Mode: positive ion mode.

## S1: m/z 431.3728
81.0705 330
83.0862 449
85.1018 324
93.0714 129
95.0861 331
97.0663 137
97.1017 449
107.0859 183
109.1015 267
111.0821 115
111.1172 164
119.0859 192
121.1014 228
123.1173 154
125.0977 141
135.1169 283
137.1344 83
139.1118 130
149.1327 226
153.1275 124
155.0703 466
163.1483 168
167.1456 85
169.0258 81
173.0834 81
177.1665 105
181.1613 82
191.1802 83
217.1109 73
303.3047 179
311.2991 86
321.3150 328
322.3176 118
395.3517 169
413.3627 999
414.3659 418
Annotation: Ion C25H51O5+, likely [M+H]+ of C25H50O5; structure open. Class: Fatty Acyls. Retention 5.7 min.
Annotated peaks: 81.0705 C6H9+; 83.0862 C6H11+; 85.1018 C6H13+; 95.0861 C7H11+; 97.1017 C7H13+; 107.0859 C8H11+; 109.1015 C8H13+; 111.1172 C8H15+; 119.0859 C9H11+; 121.1014 C9H13+; 123.1173 C9H15+; 135.1169 C10H15+; 139.1118 C9H15O+; 149.1327 C11H17+; 153.1275 C10H17O+; 155.0703 C8H11O3+; 163.1483 C12H19+; 191.1802 C14H23+; 303.3047 C22H39+; 321.3150 C22H41O+; 395.3517 C25H47O3+; 413.3627 C25H49O4+

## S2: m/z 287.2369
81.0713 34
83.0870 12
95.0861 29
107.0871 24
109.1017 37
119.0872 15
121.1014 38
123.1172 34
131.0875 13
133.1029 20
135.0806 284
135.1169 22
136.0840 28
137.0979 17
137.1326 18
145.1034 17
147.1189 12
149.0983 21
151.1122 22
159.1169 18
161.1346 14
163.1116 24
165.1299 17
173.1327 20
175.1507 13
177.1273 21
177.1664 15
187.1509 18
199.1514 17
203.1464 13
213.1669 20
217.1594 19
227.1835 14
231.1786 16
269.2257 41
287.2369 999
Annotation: Ion formula C20H31O+; adduct and structure open. Retention 5.8 min.
Annotated peaks: 95.0861 C7H11+; 109.1017 C8H13+; 121.1014 C9H13+; 123.1172 C9H15+; 135.0806 C9H11O+; 135.1169 C10H15+; 137.1326 C10H17+; 151.1122 C10H15O+; 159.1169 C12H15+; 163.1116 C11H15O+; 173.1327 C13H17+; 177.1273 C12H17O+; 217.1594 C15H21O+; 287.2369 C20H31O+ precursor

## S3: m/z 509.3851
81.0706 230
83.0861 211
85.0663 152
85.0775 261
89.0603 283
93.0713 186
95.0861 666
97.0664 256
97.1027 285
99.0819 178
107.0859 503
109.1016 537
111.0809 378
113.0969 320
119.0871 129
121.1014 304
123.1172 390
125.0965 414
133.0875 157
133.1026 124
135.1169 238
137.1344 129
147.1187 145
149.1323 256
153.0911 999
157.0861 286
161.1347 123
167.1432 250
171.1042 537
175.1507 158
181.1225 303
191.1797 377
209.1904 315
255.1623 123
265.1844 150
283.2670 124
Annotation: Ion formula C30H53O6+; adduct and structure open. Retention 5.8 min.
Annotated peaks: 81.0706 C6H9+; 83.0861 C6H11+; 95.0861 C7H11+; 107.0859 C8H11+; 109.1016 C8H13+; 111.0809 C7H11O+; 113.0969 C7H13O+; 121.1014 C9H13+; 123.1172 C9H15+; 125.0965 C8H13O+; 135.1169 C10H15+; 149.1323 C11H17+; 153.0911 C9H13O2+; 157.0861 C8H13O3+; 167.1432 C11H19O+; 181.1225 C11H17O2+; 191.1797 C14H23+; 209.1904 C14H25O+

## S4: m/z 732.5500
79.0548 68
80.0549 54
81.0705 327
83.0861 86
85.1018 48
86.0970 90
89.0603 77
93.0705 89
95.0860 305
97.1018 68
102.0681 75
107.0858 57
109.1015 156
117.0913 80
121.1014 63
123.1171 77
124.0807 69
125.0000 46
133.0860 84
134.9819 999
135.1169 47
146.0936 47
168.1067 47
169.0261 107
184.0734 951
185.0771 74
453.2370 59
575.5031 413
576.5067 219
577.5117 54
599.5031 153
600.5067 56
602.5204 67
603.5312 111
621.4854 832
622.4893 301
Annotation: Level 3: PC 32:1 | C40H78NO8P | [M+H]+. Retention 5.9 min.
Annotated peaks: 79.0548 C6H7+; 81.0705 C6H9+; 83.0861 C6H11+; 85.1018 C6H13+; 86.0970 C5H12N+; 93.0705 C7H9+; 95.0860 C7H11+; 97.1018 C7H13+; 107.0858 C8H11+; 109.1015 C8H13+; 117.0913 C6H13O2+; 121.1014 C9H13+; 123.1171 C9H15+; 125.0000 C2H6O4P+; 135.1169 C10H15+; 169.0261 C4H10O5P+; 184.0734 C5H15NO4P+; 575.5031 C37H67O4+; 599.5031 C39H67O4+; 621.4854 C34H70O7P+

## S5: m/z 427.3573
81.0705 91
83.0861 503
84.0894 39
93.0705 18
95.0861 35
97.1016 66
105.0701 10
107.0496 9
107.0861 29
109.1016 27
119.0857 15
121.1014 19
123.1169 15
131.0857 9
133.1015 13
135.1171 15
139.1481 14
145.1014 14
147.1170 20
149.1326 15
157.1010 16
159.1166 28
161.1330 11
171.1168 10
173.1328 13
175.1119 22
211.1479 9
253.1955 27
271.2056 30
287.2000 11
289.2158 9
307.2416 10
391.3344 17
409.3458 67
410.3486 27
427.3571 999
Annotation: Ion formula C29H47O2+; adduct and structure open. Class: Steroids and steroid derivatives. Retention 6.3 min.
Annotated peaks: 81.0705 C6H9+; 83.0861 C6H11+; 95.0861 C7H11+; 97.1016 C7H13+; 107.0861 C8H11+; 109.1016 C8H13+; 159.1166 C12H15+; 175.1119 C12H15O+; 253.1955 C19H25+; 271.2056 C19H27O+; 409.3458 C29H45O+; 427.3571 C29H47O2+ precursor

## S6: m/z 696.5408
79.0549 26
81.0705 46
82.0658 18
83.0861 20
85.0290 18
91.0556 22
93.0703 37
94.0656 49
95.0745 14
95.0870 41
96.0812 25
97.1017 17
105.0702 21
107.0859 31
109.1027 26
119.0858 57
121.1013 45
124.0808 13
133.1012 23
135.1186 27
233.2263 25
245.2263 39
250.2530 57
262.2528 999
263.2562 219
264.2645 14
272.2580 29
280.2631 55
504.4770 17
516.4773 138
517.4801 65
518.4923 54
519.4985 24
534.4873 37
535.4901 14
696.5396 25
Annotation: Ion C40H74NO8+, likely [M+H]+ of C40H73NO8; structure open. Class: Sphingolipids. Retention 6.4 min.
Annotated peaks: 81.0705 C6H9+; 94.0656 C6H8N+; 119.0858 C9H11+; 121.1013 C9H13+; 250.2530 C17H32N+; 262.2528 C18H32N+; 280.2631 C18H34NO+; 516.4773 C34H62NO2+; 518.4923 C34H64NO2+; 696.5396 C40H74NO8+ precursor

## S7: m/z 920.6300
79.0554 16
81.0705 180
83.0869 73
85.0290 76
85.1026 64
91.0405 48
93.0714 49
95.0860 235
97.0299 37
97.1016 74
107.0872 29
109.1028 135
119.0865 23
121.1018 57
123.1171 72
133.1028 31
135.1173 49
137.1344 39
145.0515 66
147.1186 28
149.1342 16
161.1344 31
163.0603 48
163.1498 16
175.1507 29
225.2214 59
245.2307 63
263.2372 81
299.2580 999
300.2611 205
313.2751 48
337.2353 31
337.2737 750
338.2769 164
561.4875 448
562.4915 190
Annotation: DGDG 15:0_18:2, C48H86O15, [M+NH4]+; digalactosyldiacylglycerol by its class-specific fragments. Retention 6.6 min.
Annotated peaks: 81.0705 C6H9+; 85.0290 C4H5O2+; 95.0860 C7H11+; 97.1016 C7H13+; 121.1018 C9H13+; 123.1171 C9H15+; 135.1173 C10H15+; 163.0603 C6H11O5+; 225.2214 C15H29O+; 263.2372 C18H31O+; 299.2580 C18H35O3+; 313.2751 C19H37O3+; 337.2737 C21H37O3+; 561.4875 C36H65O4+

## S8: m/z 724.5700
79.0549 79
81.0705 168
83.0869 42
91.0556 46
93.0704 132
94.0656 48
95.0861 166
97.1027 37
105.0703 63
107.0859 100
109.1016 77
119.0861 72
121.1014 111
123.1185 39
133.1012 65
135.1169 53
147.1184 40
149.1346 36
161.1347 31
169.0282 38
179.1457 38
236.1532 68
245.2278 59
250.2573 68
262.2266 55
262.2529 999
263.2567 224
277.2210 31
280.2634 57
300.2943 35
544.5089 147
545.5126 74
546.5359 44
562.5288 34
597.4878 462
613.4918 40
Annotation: Ion formula probably C42H78NO8+. This ion alone may not settle the call. Retention 6.8 min.
Annotated peaks: 79.0549 C6H7+; 81.0705 C6H9+; 93.0704 C7H9+; 94.0656 C6H8N+; 95.0861 C7H11+; 105.0703 C8H9+; 107.0859 C8H11+; 109.1016 C8H13+; 119.0861 C9H11+; 121.1014 C9H13+; 133.1012 C10H13+; 135.1169 C10H15+; 245.2278 C18H29+; 262.2529 C18H32N+; 280.2634 C18H34NO+; 544.5089 C36H66NO2+; 597.4878 C39H65O4+

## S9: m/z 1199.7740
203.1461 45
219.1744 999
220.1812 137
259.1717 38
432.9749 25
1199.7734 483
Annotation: C73H108O12, seen as [M+Na]+; assigned to Antioxidant 1010, CC(C)(C)c1cc(CCC(=O)OCC(COC(=O)CCc2cc(C(C)(C)C)c(O)c(C(C)(C)C)c2)(COC(=O)CCc2cc(C(C)(C)C)c(O)c(C(C)(C)C)c2)COC(=O)CCc2cc(C(C)(C)C)c(O)c(C(C)(C)C)c2)cc(C(C)(C)C)c1O. Retention 6.9 min.
Annotated peaks: 219.1744 C15H23O+; 1199.7734 C73H108NaO12+ precursor
Possible structures for C73H108O12 [M+Na]+ (probability): Antioxidant 1010, CC(C)(C)c1cc(CCC(=O)OCC(COC(=O)CCc2cc(C(C)(C)C)c(O)c(C(C)(C)C)c2)(COC(=O)CCc2cc(C(C)(C)C)c(O)c(C(C)(C)C)c2)COC(=O)CCc2cc(C(C)(C)C)c(O)c(C(C)(C)C)c2)cc(C(C)(C)C)c1O: 0.96; other: 0.04

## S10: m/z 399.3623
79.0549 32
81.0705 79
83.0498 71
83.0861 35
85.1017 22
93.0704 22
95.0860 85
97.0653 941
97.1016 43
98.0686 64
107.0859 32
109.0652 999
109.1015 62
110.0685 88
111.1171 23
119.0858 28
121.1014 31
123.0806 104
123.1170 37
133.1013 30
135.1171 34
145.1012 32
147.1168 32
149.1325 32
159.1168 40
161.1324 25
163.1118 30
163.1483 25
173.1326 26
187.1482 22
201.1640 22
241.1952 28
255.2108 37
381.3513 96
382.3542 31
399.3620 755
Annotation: Ion formula C28H47O+; adduct and structure open. Class: Steroids and steroid derivatives. Retention 7.3 min.
Annotated peaks: 81.0705 C6H9+; 83.0498 C5H7O+; 95.0860 C7H11+; 97.0653 C6H9O+; 97.1016 C7H13+; 109.0652 C7H9O+; 109.1015 C8H13+; 123.0806 C8H11O+; 159.1168 C12H15+; 381.3513 C28H45+; 399.3620 C28H47O+ precursor

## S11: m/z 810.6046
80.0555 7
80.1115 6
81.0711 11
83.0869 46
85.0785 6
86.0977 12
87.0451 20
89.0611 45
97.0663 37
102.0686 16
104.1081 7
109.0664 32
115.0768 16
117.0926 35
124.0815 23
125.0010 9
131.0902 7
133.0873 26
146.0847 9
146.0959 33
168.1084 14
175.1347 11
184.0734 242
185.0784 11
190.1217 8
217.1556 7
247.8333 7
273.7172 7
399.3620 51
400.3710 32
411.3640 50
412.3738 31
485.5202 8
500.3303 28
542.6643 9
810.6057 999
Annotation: Level 3: PC 38:4 | C46H84NO8P | [M+H]+. Retention 7.3 min.
Annotated peaks: 81.0711 C6H9+; 87.0451 C4H7O2+; 146.0959 C10H12N+; 184.0734 C5H15NO4P+; 399.3620 C28H47O+; 411.3640 C29H47O+; 810.6057 C46H85NO8P+ precursor

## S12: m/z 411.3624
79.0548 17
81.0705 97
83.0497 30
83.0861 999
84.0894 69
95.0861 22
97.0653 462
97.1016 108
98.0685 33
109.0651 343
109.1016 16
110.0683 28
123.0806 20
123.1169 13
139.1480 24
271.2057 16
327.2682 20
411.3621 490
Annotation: Ion formula C29H47O+; adduct and structure open. Retention 7.3 min.
Annotated peaks: 81.0705 C6H9+; 83.0861 C6H11+; 97.0653 C6H9O+; 97.1016 C7H13+; 109.0651 C7H9O+; 411.3621 C29H47O+ precursor

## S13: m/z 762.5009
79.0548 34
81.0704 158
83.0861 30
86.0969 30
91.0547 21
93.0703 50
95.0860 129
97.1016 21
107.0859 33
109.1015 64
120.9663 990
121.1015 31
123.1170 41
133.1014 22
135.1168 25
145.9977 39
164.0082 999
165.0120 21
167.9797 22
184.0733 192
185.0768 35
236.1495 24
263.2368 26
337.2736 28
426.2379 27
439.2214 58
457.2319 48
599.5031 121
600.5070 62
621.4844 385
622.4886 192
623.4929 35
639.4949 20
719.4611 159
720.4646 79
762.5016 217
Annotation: Ion formula C41H74NNaO8P+; adduct and structure open. Class: Glycerophospholipids. Retention 7.8 min.
Annotated peaks: 81.0704 C6H9+; 93.0703 C7H9+; 95.0860 C7H11+; 109.1015 C8H13+; 123.1170 C9H15+; 164.0082 C2H8NNaO4P+; 457.2319 C21H39NaO7P+; 621.4844 C39H66NaO4+; 719.4611 C39H69NaO8P+; 762.5016 C41H74NNaO8P+ precursor

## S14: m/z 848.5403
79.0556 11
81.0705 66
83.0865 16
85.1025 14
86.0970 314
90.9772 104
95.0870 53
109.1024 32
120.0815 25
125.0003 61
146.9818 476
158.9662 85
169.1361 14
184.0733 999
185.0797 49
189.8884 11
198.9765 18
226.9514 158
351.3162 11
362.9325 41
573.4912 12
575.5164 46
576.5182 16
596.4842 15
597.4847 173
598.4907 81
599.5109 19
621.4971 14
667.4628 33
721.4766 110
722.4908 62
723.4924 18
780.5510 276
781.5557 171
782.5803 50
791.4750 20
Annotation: Ion formula C45H80NNaO10P+; adduct and structure open. This ion alone may not settle the call. Retention 7.8 min.
Annotated peaks: 81.0705 C6H9+; 86.0970 C5H12N+; 146.9818 C2H5NaO4P+; 185.0797 C7H14NaO4+

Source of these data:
Species: Zea mays
MS platform: Q-Exactive
Method: Q-Exactive LC-MS/MS
Health: healthy
Data set: 3D-Maize I
Repository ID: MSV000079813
